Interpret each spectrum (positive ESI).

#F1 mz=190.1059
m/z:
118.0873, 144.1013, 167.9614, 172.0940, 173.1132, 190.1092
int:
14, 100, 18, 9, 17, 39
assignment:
C5H12NO2+ (C3H4O2 lost), C7H14NO2+ (CH2O2 lost), -, -, -, C8H16NO4+ (precursor)
ID: The ion is C8H16NO4+. Likely class: Carboxylic acids and derivatives. Estimated probability 1.00. Observed at 2.0 min.

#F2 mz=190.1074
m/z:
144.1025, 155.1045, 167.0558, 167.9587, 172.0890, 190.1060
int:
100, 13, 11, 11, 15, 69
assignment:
C7H14NO2+ (CH2O2 lost), -, -, -, -, C8H16NO4+ (precursor)
ID: The ion is C8H16NO4+. Estimated probability 0.98. Observed at 2.0 min.

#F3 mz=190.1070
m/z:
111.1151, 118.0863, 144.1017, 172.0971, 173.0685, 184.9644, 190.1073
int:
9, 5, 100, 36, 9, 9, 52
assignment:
-, C5H12NO2+ (C3H4O2 lost), C7H14NO2+ (CH2O2 lost), C8H14NO3+ (H2O lost), -, -, C8H16NO4+ (precursor)
ID: The ion is C8H16NO4+. Estimated probability 1.00. Observed at 2.1 min.

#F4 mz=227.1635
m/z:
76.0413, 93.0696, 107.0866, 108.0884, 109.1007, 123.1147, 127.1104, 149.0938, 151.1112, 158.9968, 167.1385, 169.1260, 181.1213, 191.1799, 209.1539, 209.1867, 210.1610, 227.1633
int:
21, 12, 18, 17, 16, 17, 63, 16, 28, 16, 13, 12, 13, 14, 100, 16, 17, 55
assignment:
-, C7H9+, C8H11+, -, C8H13+, -, C8H15O+, -, C10H15O+ (C3H8O2 lost), -, -, -, C11H17O2+ (C2H6O lost), -, C13H21O2+ (H2O lost), -, -, C13H23O3+ (precursor)
ID: The ion is C13H23O3+. Estimated probability 0.97. Observed at 2.9 min.

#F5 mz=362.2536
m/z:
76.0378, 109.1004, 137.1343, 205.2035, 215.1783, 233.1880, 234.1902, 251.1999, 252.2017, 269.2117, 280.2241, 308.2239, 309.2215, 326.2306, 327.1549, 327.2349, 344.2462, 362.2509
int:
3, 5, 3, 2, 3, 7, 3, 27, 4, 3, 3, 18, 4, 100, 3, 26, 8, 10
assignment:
-, C8H13+, -, -, -, C16H25O+, -, C16H27O2+, -, -, -, C18H30NO3+ (3 H2O lost), -, C18H32NO4+ (2 H2O lost), -, -, -, C18H36NO6+ (precursor)
ID: C18H36NO6+; most likely C18H35NO6 as [M+H]+. No structure assigned. Likely class: Carboxylic acids and derivatives. Estimated probability 0.98. Observed at 3.3 min.
Ranked candidates for C18H35NO6 [M+H]+: 17% O=C(O)CNC(=O)CCCCCCCC(O)C(O)CCCCCCO (in silico); 83% other

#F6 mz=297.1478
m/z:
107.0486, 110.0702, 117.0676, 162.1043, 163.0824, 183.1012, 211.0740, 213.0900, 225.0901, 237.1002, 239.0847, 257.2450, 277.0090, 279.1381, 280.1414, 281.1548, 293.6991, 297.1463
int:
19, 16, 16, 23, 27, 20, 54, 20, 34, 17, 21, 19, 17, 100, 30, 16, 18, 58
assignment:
C7H7O+, -, -, -, -, C10H15O3+, C14H11O2+ (C5H10O lost), C14H13O2+ (C5H8O lost), C15H13O2+ (C4H8O lost), -, -, -, -, C19H19O2+ (H2O lost), -, -, -, C19H21O3+ (precursor)
ID: The ion is C19H21O3+. Estimated probability 0.97. Observed at 3.4 min.

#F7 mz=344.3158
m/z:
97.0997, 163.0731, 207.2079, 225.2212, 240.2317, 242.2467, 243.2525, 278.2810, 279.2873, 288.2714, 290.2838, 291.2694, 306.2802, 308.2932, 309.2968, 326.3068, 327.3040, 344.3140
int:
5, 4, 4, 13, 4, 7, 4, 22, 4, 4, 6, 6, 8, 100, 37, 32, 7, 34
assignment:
C7H13+, -, -, C15H29O+, -, C15H32NO+, -, -, -, -, C20H36N+ (3 H2O lost), C20H35O+ (2 H2O + NH3 lost), -, C20H38NO+ (2 H2O lost), -, C20H40NO2+ (H2O lost), -, C20H42NO3+ (precursor)
ID: C20H42NO3+; most likely C20H41NO3 as [M+H]+. No structure assigned. Estimated probability 0.96. Observed at 5.5 min.

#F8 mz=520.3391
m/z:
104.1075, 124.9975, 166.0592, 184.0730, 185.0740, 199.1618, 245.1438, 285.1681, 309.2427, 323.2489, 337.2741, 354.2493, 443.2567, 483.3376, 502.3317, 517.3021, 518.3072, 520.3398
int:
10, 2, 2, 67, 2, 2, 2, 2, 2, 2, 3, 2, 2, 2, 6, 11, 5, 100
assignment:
C5H14NO+, -, -, C5H15NO4P+, -, -, -, -, -, -, C21H37O3+, -, -, -, C26H49NO6P+ (H2O lost), -, -, C26H51NO7P+ (precursor)
ID: LPC 18:2, C26H50NO7P, [M+H]+; lysophosphatidylcholine by its class-specific fragments. Double-bond position and branching are not determined. Observed at 5.7 min.

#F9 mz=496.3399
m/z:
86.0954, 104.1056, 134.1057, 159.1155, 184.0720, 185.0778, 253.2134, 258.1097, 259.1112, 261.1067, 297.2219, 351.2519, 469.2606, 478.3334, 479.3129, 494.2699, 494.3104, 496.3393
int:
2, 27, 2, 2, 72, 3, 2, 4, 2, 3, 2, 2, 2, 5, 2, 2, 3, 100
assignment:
-, C5H14NO+, -, -, C5H15NO4P+, -, -, C8H21NO6P+, -, -, -, -, -, -, -, -, -, C24H51NO7P+ (precursor)
ID: Level 3: LPC 16:0 | C24H50NO7P | [M+H]+. Observed at 5.9 min.

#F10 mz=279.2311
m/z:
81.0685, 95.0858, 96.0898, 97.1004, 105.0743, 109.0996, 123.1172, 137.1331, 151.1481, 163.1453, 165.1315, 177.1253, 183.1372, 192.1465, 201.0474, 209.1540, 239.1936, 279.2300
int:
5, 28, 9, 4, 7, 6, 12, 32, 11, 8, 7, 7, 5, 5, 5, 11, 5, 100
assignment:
C6H9+, C7H11+, -, C7H13+, -, -, C9H15+, C10H17+, C11H19+, -, -, -, C11H19O2+ (C7H12 lost), -, -, C13H21O2+ (C5H10 lost), -, C18H31O2+ (precursor)
ID: The ion is C18H31O2+. Likely class: Fatty Acyls. Estimated probability 1.00. Observed at 6.0 min.

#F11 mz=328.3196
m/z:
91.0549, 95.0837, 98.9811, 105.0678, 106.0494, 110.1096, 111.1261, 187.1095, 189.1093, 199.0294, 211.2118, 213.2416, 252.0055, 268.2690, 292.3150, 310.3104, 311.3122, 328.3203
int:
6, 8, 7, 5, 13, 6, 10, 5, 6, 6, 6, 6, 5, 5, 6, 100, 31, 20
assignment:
C7H7+, -, -, -, -, -, -, -, -, -, -, -, -, -, -, C20H40NO+ (H2O lost), -, C20H42NO2+ (precursor)
ID: The ion is C20H42NO2+. Estimated probability 0.94. Observed at 6.2 min.

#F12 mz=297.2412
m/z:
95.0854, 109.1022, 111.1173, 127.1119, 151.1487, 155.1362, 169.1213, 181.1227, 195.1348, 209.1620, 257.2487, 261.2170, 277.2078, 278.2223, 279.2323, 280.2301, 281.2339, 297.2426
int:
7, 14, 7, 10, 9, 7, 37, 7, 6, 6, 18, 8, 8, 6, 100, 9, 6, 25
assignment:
C7H11+, C8H13+, C8H15+, C8H15O+, C11H19+, -, C10H17O2+, C11H17O2+, -, -, -, -, -, -, C18H31O2+ (H2O lost), -, -, C18H33O3+ (precursor)
ID: The ion is C18H33O3+. Estimated probability 0.99. Observed at 6.4 min.

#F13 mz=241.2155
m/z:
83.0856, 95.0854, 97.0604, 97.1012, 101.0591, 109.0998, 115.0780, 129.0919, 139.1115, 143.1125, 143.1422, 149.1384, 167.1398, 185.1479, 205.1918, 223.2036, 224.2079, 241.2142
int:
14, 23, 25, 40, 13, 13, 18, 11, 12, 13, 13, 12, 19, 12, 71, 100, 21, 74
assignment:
C6H11+, C7H11+, -, C7H13+, C5H9O2+, C8H13+, -, C7H13O2+, C9H15O+, -, C9H19O+ (C6H10O lost), -, -, -, -, C15H27O+ (H2O lost), -, C15H29O2+ (precursor)
ID: C15H29O2+; most likely C15H28O2 as [M+H]+. No structure assigned. Estimated probability 0.92. Observed at 6.9 min.
Ranked candidates for C15H28O2 [M+H]+: 20% 5-undecyloxolan-2-one, CCCCCCCCCCCC1CCC(=O)O1; 14% 6-decyloxan-2-one, CCCCCCCCCCC1CCCC(=O)O1; 66% other

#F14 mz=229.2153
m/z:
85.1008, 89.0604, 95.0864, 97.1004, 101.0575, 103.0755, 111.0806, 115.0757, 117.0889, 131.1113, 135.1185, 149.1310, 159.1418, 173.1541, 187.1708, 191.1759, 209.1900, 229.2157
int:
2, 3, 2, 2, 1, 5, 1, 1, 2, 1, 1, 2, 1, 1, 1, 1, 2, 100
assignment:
C6H13+, -, C7H11+, C7H13+, -, C5H11O2+, C7H11O+, C6H11O2+, -, -, -, C11H17+ (C3H12O2 lost), -, C10H21O2+ (C4H8 lost), -, -, -, C14H29O2+ (precursor)
ID: The ion is C14H29O2+. Estimated probability 1.00. Observed at 7.0 min.

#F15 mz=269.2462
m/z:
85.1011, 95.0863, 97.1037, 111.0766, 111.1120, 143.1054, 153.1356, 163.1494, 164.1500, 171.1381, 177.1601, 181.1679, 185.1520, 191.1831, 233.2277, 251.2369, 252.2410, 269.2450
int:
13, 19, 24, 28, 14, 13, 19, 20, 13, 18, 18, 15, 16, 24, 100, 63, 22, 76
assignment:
C6H13+, C7H11+, -, -, -, C8H15O2+, -, -, -, C10H19O2+ (C7H14 lost), -, -, C11H21O2+ (C6H12 lost), -, C17H29+ (2 H2O lost), C17H31O+ (H2O lost), -, C17H33O2+ (precursor)
ID: The ion is C17H33O2+. Estimated probability 0.93. Observed at 7.5 min.

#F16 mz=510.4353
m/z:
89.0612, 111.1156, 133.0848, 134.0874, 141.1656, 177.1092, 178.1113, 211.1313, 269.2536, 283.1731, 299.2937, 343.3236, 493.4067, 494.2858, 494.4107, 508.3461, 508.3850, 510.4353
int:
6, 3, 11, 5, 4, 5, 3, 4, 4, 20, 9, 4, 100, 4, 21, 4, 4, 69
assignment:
-, -, -, -, -, -, -, -, -, C12H27O7+, -, -, C27H57O7+ (NH3 lost), -, -, -, -, C27H60NO7+ (precursor)
ID: The ion is C27H60NO7+. This ion alone may not settle the call. Estimated probability 0.95. Observed at 7.7 min.

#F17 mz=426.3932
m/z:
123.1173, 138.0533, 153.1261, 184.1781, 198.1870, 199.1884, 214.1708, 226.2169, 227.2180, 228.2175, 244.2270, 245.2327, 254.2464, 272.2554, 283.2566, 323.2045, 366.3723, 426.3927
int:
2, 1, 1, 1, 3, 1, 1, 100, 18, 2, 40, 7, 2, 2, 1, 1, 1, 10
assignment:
-, -, -, -, -, -, -, C14H28NO+, -, -, C14H30NO2+, -, -, -, -, -, -, C26H52NO3+ (precursor)
ID: C26H52NO3+; most likely C26H51NO3 as [M+H]+. No structure assigned. Estimated probability 0.98. Observed at 8.7 min.
Ranked candidates for C26H51NO3 [M+H]+: 14% 2-(dodecanoylamino)ethyl dodecanoate, CCCCCCCCCCCC(=O)NCCOC(=O)CCCCCCCCCCC; 8% CCCCCCCCCCCC(=O)N(CCO)C(=O)CCCCCCCCCCC (in silico); 78% other

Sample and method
Species: Homo sapiens
Instrument: maXis
Preparation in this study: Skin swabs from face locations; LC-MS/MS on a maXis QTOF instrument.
Time: end of washout, week 4
Treatment: no cleanser (washout, water only)
Material: facial skin swab
Title: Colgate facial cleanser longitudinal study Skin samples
